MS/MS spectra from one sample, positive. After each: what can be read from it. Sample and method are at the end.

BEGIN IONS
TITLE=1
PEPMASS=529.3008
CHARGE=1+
81.0693 12 C6H9+
95.0850 12 C7H11+
109.1005 15 C8H13+
121.1006 13 C9H13+
123.1165 10 C9H15+
135.1164 14 C10H15+
149.1320 13 C11H17+
159.1163 11 C12H15+
163.1476 10 C12H19+
173.1320 15 C13H17+
187.1476 12 C14H19+
243.2108 20 C18H27+
261.2211 100 C18H29O+
335.2577 11 C21H35O3+
END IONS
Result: C27H45O10+; most likely C27H44O10 as [M+H]+. No structure assigned. Likely class: Fatty Acyls. It comes off at 897 s.

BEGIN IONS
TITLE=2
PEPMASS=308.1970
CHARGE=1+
102.0906 18 C5H12NO+
123.0545 14 C6H7N2O+
124.0387 4 C6H6NO2+
141.0656 4 C6H9N2O2+
151.0496 5 C7H7N2O2+
207.1127 67 C11H15N2O2+
223.1317 5 C13H19O3+
224.1393 100 C11H18N3O2+
234.1235 13 C12H16N3O2+
290.1871 5
308.1984 6 C16H26N3O3+ (precursor)
END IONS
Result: Ion formula C16H26N3O3+; adduct and structure open. It comes off at 917 s.

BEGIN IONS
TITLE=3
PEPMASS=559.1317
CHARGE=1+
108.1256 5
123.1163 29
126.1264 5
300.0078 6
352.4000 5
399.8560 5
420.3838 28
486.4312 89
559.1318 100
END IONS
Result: Not annotated. It comes off at 961 s.

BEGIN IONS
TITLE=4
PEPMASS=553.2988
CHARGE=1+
162.9993 3 C6H4NaO4+
199.0208 6 C6H8NaO6+
217.0302 2 C6H10NaO7+
291.0685 5 C9H16NaO9+
377.2658 42 C21H38NaO4+
419.2764 10 C23H40NaO5+
507.2932 3
553.2980 100 C27H46NaO10+ (precursor)
END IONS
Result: C27H46NaO10+; most likely C27H46O10 as [M+Na]+. No structure assigned. It comes off at 937 s.
Chance of each structure for C27H46O10 [M+Na]+: 20% CCCCCC=CCC=CCCCCCCCC(=O)OCC(O)COC1OC(C(=O)O)C(O)C(O)C1O; 80% none of these

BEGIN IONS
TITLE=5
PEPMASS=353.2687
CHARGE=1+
81.0694 98 C6H9+
93.0694 61 C7H9+
95.0850 100 C7H11+
107.0850 66 C8H11+
109.1006 83 C8H13+
121.1006 75 C9H13+
123.1163 35 C9H15+
135.1163 75 C10H15+
145.1007 40 C11H13+
149.1321 60 C11H17+
159.1164 35 C12H15+
173.1320 40 C13H17+
243.2103 39 C18H27+
261.2211 64 C18H29O+
END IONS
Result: Ion formula C21H37O4+; adduct and structure open. Likely class: Fatty Acyls. Possibly formed in the source. It comes off at 897 s.

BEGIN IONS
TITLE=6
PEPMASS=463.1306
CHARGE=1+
91.0570 9 C4H11S+
98.9839 5
167.0551 11
223.0634 32
225.0427 53
227.0219 10
283.0305 10
285.0097 18
299.0615 100 C16H9F2N2O2+
359.0296 5
END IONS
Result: Ion formula C23H22F3N2O3S+; adduct and structure open. It comes off at 908 s.

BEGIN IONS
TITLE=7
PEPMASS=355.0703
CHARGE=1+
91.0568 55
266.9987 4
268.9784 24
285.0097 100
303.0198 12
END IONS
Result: Unassigned. It comes off at 964 s.

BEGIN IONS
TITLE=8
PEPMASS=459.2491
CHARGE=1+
81.0695 20 C6H9+
95.0850 25 C7H11+
109.1007 13 C8H13+
114.0181 5 C4H4NO3+
133.1007 5 C10H13+
135.1167 6 C10H15+
152.0341 7 C7H6NO3+
154.0492 7 C7H8NO3+
164.0339 100 C8H6NO3+
178.0498 19 C9H8NO3+
190.0500 9 C10H8NO3+
206.0445 16 C10H8NO4+
208.0233 8 C9H6NO5+
356.2224 12
END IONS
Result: C25H35N2O6+; most likely C25H34N2O6 as [M+H]+. No structure assigned. It comes off at 941 s.

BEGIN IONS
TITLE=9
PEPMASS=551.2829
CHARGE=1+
113.0493 5
172.2010 4
291.0676 5 C9H16NaO9+
375.2517 45 C23H35O4+
417.2599 11 C23H38NaO5+
459.2754 5
551.2833 100 C27H44NaO10+ (precursor)
END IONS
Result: C27H44NaO10+; most likely C27H44O10 as [M+Na]+. No structure assigned. It comes off at 897 s.

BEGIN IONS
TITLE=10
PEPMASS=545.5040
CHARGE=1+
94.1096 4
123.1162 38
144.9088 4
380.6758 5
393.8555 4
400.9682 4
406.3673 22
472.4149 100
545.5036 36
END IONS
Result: No annotation. It comes off at 947 s.

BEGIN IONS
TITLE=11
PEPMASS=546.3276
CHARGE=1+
81.0693 21 C6H9+
95.0850 27 C7H11+
107.0849 15 C8H11+
109.1006 22 C8H13+
121.1007 25 C9H13+
123.1163 17 C9H15+
135.1164 28 C10H15+
149.1320 28 C11H17+
163.1477 19 C12H19+
173.1321 20 C13H17+
187.1477 16 C14H19+
243.2107 31 C18H27+
261.2213 100 C18H29O+
335.2584 19
END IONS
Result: C27H48NO10+; most likely C27H44O10 as [M+NH4]+. No structure assigned. Likely class: Fatty Acyls. It comes off at 898 s.

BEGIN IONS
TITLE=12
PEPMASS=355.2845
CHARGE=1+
81.0695 73 C6H9+
93.0695 27 C7H9+
95.0851 100 C7H11+
107.0851 31 C8H11+
109.1007 70 C8H13+
121.1008 48 C9H13+
123.1164 36 C9H15+
133.1008 37 C10H13+
135.1165 28 C10H15+
147.1165 29 C11H15+
161.1322 34 C12H17+
163.1478 27 C12H19+
245.2262 34 C18H29+
263.2370 29 C18H31O+
END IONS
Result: Ion formula C21H39O4+; adduct and structure open. It comes off at 872 s.

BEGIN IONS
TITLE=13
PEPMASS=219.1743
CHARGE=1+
95.0601 5
107.0857 4 C8H11+
110.0712 6
121.1010 5 C9H13+
161.0956 42 C11H13O+
166.8160 4
174.0770 5
177.1270 100 C12H17O+
203.1432 9 C14H19O+
219.1731 6 C15H23O+ (precursor)
END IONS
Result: C15H23O+; most likely C15H22O as [M+H]+. No structure assigned. It comes off at 935 s.

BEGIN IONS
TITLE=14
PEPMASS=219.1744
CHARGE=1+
95.0488 6 C6H7O+
107.0852 4 C8H11+
119.0850 8 C9H11+
121.1005 9 C9H13+
133.1009 12 C10H13+
161.0966 4
161.1322 6 C12H17+
175.1475 5 C13H19+
203.1428 100 C14H19O+
219.1741 68 C15H23O+ (precursor)
END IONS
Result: Ion formula C15H23O+; adduct and structure open. Likely class: Benzene and substituted derivatives. It comes off at 883 s.

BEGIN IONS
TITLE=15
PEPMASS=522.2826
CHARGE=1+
81.0693 10 C6H9+
83.0850 5 C6H11+
95.0850 13 C7H11+
109.1005 6 C8H13+
133.1008 5 C10H13+
147.1162 6 C11H15+
167.0551 6 C5H11O6+
184.0728 37 C5H15NO4P+
299.0613 8
300.0615 12
301.0591 6
302.0578 4
337.2736 100
350.2682 6 C21H36NO3+
END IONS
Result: C24H45NO9P+; most likely C24H44NO9P as [M+H]+. No structure assigned. Likely class: Glycerophospholipids. It comes off at 960 s.

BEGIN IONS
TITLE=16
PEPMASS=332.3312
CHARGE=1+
91.0537 75 C7H7+
240.2406 5
240.2683 100 C16H34N+
332.3313 61 C23H42N+ (precursor)
END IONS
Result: Ion formula C23H42N+; adduct and structure open. Likely class: Benzene and substituted derivatives. It comes off at 880 s.

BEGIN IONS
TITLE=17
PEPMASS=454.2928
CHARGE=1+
95.0853 6 C7H11+
109.1011 6 C8H13+
213.7599 4
239.2370 6 C16H31O+
257.2478 12
282.2792 9
313.2734 100 C19H37O3+
END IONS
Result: [M+H]+ of LPE 16:0, C21H44NO7P (rule-based lipid annotation). It comes off at 914 s.

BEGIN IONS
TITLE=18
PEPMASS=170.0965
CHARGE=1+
92.0491 48 C6H6N+
93.0570 100 C6H7N+•
152.0621 6
153.0698 9 C12H9+
170.0964 63 C12H12N+ (precursor)
END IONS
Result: Ion formula C12H12N+; adduct and structure open. It comes off at 898 s.

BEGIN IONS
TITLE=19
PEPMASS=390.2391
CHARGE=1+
288.1705 41 C16H22N3O2+
306.1810 9 C16H24N3O3+
316.1655 7
372.2280 100 C21H30N3O3+
390.2385 74 C21H32N3O4+ (precursor)
END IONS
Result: C21H32N3O4+; most likely C21H31N3O4 as [M+H]+. No structure assigned. It comes off at 937 s.
Chance of each structure for C21H31N3O4 [M+H]+: 10% CC(C)(C)C(=O)Nc1cc(NC(=O)C(C)(C)C)c2c(c1O)C(C)(C)CC(=O)N2 (in silico); 90% none of these

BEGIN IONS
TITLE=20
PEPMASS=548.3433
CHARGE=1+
81.0695 42 C6H9+
95.0851 46 C7H11+
109.1007 37 C8H13+
121.1007 27 C9H13+
123.1162 37 C9H15+
133.1007 23 C10H13+
135.1163 21 C10H15+
149.1320 23 C11H17+
161.1321 31 C12H17+
163.1477 27 C12H19+
175.1476 25 C13H19+
245.2259 100 C18H29+
263.2366 96 C18H31O+
337.2732 86 C21H37O3+
END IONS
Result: C27H50NO10+; most likely C27H46O10 as [M+NH4]+. No structure assigned. Likely class: Fatty Acyls. It comes off at 940 s.

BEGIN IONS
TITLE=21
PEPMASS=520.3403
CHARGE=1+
104.1066 14 C5H14NO+
124.9994 6 C2H6O4P+
184.0730 100 C5H15NO4P+
320.7101 5
363.1725 8
413.0327 5
END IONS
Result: Lipid: LPC 18:2 (C26H50NO7P, [M+H]+). Double-bond position and branching are not determined. It comes off at 928 s.

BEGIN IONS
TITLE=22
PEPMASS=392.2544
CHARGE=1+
207.1126 65 C11H15N2O2+
224.1391 46 C11H18N3O2+
290.1858 10 C16H24N3O2+
308.1965 100 C16H26N3O3+
374.2434 54 C21H32N3O3+
END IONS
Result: Ion formula C21H34N3O4+; adduct and structure open. Likely class: Benzene and substituted derivatives. It comes off at 915 s.

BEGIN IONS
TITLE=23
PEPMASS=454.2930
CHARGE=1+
282.2789 16 C18H36NO+
313.2733 100 C19H37O3+
END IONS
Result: lysophosphatidylethanolamine; LPE 16:0; C21H44NO7P; [M+H]+. The spectrum gives chain length, not branching or attachment site. It comes off at 941 s.

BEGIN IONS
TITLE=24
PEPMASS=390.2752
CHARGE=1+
109.9037 2
135.1029 2
209.1276 11 C11H17N2O2+
218.1284 4 C12H16N3O+
223.1427 2 C12H19N2O2+
289.1917 5
292.2014 18 C16H26N3O2+
293.1850 9 C16H25N2O3+
302.1856 14 C17H24N3O2+
306.2176 13
307.2011 12 C17H27N2O3+
316.2012 28 C18H26N3O2+
372.2641 3 C22H34N3O2+
390.2747 100 C22H36N3O3+ (precursor)
END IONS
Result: Ion formula C22H36N3O3+; adduct and structure open. It comes off at 881 s.

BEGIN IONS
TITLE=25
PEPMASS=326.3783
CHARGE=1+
95.0852 4
172.9669 3
174.2108 4
186.2210 13 C12H28N+
326.3781 100 C22H48N+ (precursor)
END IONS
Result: Ion formula C22H48N+; adduct and structure open. It comes off at 892 s.

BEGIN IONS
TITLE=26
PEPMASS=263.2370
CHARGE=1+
81.0695 87 C6H9+
83.0851 11 C6H11+
91.0538 19 C7H7+
93.0695 29 C7H9+
95.0851 100 C7H11+
105.0694 16 C8H9+
107.0851 19 C8H11+
109.1007 52 C8H13+
119.0851 19 C9H11+
121.1007 20 C9H13+
123.1164 18 C9H15+
133.1008 26 C10H13+
147.1166 19 C11H15+
161.1321 16 C12H17+
END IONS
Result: Ion formula C18H31O+; adduct and structure open. Likely class: Fatty Acyls. It comes off at 872 s.

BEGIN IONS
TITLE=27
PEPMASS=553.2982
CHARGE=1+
106.1325 2
126.9054 3
146.0350 2
199.0213 3 C6H8NaO6+
266.3250 2
280.2617 3
377.2657 24 C21H38NaO4+
416.8126 3
419.2756 8 C23H40NaO5+
553.2980 100 C27H46NaO10+ (precursor)
END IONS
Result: C27H46NaO10+; most likely C27H46O10 as [M+Na]+. No structure assigned. It comes off at 957 s.
Chance of each structure for C27H46O10 [M+Na]+: 19% CCCCCC=CCC=CCCCCCCCC(=O)OCC(O)COC1OC(C(=O)O)C(O)C(O)C1O; 81% none of these

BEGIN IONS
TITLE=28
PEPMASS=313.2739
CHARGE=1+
81.0695 67 C6H9+
83.0851 47 C6H11+
85.1007 94 C6H13+
89.0592 19
91.0540 6 C7H7+
93.0695 8 C7H9+
95.0851 100 C7H11+
97.1007 26 C7H13+
103.0749 14 C5H11O2+
107.0855 6 C8H11+
109.1007 51 C8H13+
121.1009 7 C9H13+
123.1163 13 C9H15+
313.2740 13 C19H37O3+ (precursor)
END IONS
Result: Ion formula C19H37O3+; adduct and structure open. Likely class: Glycerolipids. It comes off at 919 s.

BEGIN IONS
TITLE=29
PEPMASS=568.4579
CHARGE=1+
102.0906 5 C5H12NO+
123.1160 12 C9H15+
311.2938 39 C20H39O2+
368.3516 100 C23H46NO2+
394.3692 5
END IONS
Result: C33H62NO6+; most likely C33H61NO6 as [M+H]+. No structure assigned. Likely class: Fatty Acyls. It comes off at 951 s.
Chance of each structure for C33H61NO6 [M+H]+: 22% CCCCCCCCCCCCCCCCCC(=O)OCCN1C(C)(C)CC(OC(=O)CCC(=O)O)CC1(C)C (in silico); 78% none of these

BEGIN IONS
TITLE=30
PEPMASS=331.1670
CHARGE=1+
111.0436 4 C6H7O2+
121.0643 9 C8H9O+
121.1010 4 C9H13+
127.0150 6 C2H8O4P+
149.0958 17 C10H13O+
187.0153 6 C7H8O4P+
219.0416 100 C8H12O5P+
275.1051 5
END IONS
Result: C16H28O5P+; most likely C16H27O5P as [M+H]+. No structure assigned. It comes off at 954 s.
Chance of each structure for C16H27O5P [M+H]+: 50% (3,5-ditert-butyl-4-hydroxyphenyl) dimethyl phosphate, COP(=O)(OC)Oc1cc(C(C)(C)C)c(O)c(C(C)(C)C)c1; 50% none of these

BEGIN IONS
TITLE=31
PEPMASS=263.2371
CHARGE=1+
81.0694 86 C6H9+
83.0850 14 C6H11+
91.0537 15 C7H7+
93.0694 28 C7H9+
95.0850 100 C7H11+
105.0694 20 C8H9+
107.0850 17 C8H11+
109.1006 51 C8H13+
119.0849 20 C9H11+
121.1006 23 C9H13+
123.1164 20 C9H15+
133.1005 28 C10H13+
147.1164 16 C11H15+
161.1320 16 C12H17+
END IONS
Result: Ion formula C18H31O+; adduct and structure open. It comes off at 937 s.

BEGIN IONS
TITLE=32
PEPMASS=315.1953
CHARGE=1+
147.0802 5 C10H11O+
171.0800 8 C12H11O+
187.1113 100 C13H15O+
199.1115 13 C14H15O+
209.1322 6 C16H17+
213.1264 12 C15H17O+
227.1429 8 C16H19O+
END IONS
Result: [M+H]+, C20H26O3, CC(C)c1ccc2c(c1)C(=O)CC1C(C)(C(=O)O)CCCC21C, 1,4a-dimethyl-9-oxo-7-propan-2-yl-3,4,10,10a-tetrahydro-2H-phenanthrene-1-carboxylic acid [level 2] A positional isomer or stereoisomer could give the same spectrum. It comes off at 927 s.

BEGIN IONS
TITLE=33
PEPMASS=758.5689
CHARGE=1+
86.0961 5 C5H12N+
184.0733 100 C5H15NO4P+
END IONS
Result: [M+H]+ of PC 34:2, C42H80NO8P. It comes off at 878 s.

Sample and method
Sample origin: Sorghum bicolor
Instrument: Orbitrap Fusion
This injection: method: HSS T3 reversed-phase LC, positive ESI, Orbitrap Fusion; material: root; strain: accession PI29
Title: Sorghum Root Metabolomics
Tags: Sorghum, root, plant
